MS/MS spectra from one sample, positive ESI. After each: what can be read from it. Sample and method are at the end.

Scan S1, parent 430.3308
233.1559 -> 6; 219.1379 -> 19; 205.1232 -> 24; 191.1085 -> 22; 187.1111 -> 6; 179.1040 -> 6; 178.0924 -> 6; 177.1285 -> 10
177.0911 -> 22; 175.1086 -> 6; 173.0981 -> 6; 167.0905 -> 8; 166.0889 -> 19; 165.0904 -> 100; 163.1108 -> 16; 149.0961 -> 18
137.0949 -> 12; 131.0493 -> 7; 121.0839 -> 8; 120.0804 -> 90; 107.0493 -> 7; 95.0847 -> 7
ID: Composition C27H44NO3+; not identified further. (p = 0.95). tR 366 s.
Peak formulas, by exact mass: m/z 95.0847 C7H11+; m/z 107.0493 C7H7O+; m/z 120.0804 C8H10N+; m/z 131.0493 C9H7O+; m/z 137.0949 C9H13O+; m/z 149.0961 C10H13O+; m/z 163.1108 C11H15O+; m/z 165.0904 C10H13O2+; m/z 177.0911 C11H13O2+; m/z 187.1111 C13H15O+; m/z 219.1379 C14H19O2+

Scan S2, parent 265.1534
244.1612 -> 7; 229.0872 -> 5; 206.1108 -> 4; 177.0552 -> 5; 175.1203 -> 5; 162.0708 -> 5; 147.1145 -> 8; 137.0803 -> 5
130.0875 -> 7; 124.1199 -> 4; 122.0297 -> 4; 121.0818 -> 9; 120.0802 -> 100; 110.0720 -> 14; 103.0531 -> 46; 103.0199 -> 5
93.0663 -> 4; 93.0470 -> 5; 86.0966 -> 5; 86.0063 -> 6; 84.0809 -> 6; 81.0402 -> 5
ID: Likely formula C14H20N2O3 ([M+H]+, ion C14H21N2O3+). Likely class: Carboxylic acids and derivatives. (p = 0.91). tR 102 s.
Peak formulas, by exact mass: m/z 84.0809 C5H10N+ loss of C9H11NO3; m/z 86.0966 C5H12N+ loss of C9H9NO3; m/z 93.0663 C2H9N2O2+ loss of C12H12O; m/z 103.0531 C8H7+ loss of C6H14N2O3; m/z 120.0802 C8H10N+ loss of C6H11NO3

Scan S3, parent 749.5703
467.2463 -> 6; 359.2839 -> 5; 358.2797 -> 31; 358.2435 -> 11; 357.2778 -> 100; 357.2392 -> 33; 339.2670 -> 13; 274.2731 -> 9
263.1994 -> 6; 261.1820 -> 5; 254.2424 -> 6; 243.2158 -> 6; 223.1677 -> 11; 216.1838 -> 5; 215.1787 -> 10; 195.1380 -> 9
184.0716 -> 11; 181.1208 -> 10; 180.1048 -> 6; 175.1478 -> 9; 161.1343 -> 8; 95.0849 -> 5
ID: Composition C48H77O6+; not identified further. (p = 0.91). tR 176 s.
Peak formulas, by exact mass: m/z 95.0849 C7H11+; m/z 175.1478 C13H19+; m/z 181.1208 C11H17O2+; m/z 184.0716 C9H12O4+•; m/z 195.1380 C12H19O2+; m/z 215.1787 C16H23+; m/z 223.1677 C14H23O2+; m/z 263.1994 C17H27O2+; m/z 339.2670 C24H35O+; m/z 357.2392 C23H33O3+; m/z 357.2778 C24H37O2+

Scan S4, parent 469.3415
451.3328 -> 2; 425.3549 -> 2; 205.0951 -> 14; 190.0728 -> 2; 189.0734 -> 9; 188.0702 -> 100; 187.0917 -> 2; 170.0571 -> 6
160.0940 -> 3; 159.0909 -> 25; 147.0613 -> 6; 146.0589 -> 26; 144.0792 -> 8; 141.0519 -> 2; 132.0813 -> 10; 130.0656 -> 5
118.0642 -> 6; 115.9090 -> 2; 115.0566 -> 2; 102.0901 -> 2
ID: FA 18:1 amide of tryptophan, C29H44N2O3, [M+H]+ (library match). (N-acyl amide). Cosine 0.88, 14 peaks. tR 348 s.
Peak formulas, by exact mass: m/z 118.0642 C8H8N+; m/z 144.0792 C10H10N+; m/z 146.0589 C9H8NO+; m/z 159.0909 C10H11N2+; m/z 188.0702 C11H10NO2+

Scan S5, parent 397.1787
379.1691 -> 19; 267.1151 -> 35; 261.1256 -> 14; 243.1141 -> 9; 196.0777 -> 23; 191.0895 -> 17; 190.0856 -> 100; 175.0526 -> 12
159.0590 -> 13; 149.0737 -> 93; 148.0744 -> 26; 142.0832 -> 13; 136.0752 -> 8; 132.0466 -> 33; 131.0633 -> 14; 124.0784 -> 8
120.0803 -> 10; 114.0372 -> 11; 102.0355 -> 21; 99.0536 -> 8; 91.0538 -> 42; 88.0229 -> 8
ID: Likely formula C19H28N2O5S ([M+H]+, ion C19H29N2O5S+). (p = 0.94). tR 137 s.
Possible structures for C19H28N2O5S [M+H]+ (probability): 0.21 CC(C)(CO)C(O)C(=O)NCCC(=O)NCCSC(=O)Cc1ccccc1 (in silico); 0.79 something else
Peak formulas, by exact mass: m/z 91.0538 C7H7+; m/z 114.0372 C5H8NS+; m/z 120.0803 C8H10N+; m/z 131.0633 C5H11N2S+; m/z 132.0466 C5H10NOS+; m/z 136.0752 C8H10NO+; m/z 148.0744 C9H10NO+; m/z 149.0737 C5H13N2OS+; m/z 190.0856 C11H12NO2+; m/z 196.0777 C10H14NOS+; m/z 243.1141 C11H19N2O2S+ loss of C8H10O3; m/z 261.1256 C11H21N2O3S+ loss of C8H8O2; m/z 267.1151 C13H19N2O2S+ loss of C6H10O3

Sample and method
Species: Mus musculus
MS platform: impact
Material: feces
Genotype: ApoE knockout
Project: ApoE-Knockout Mice Hypoxia Antibiotics
Tags: Fecal, Mouse, Hypoxia
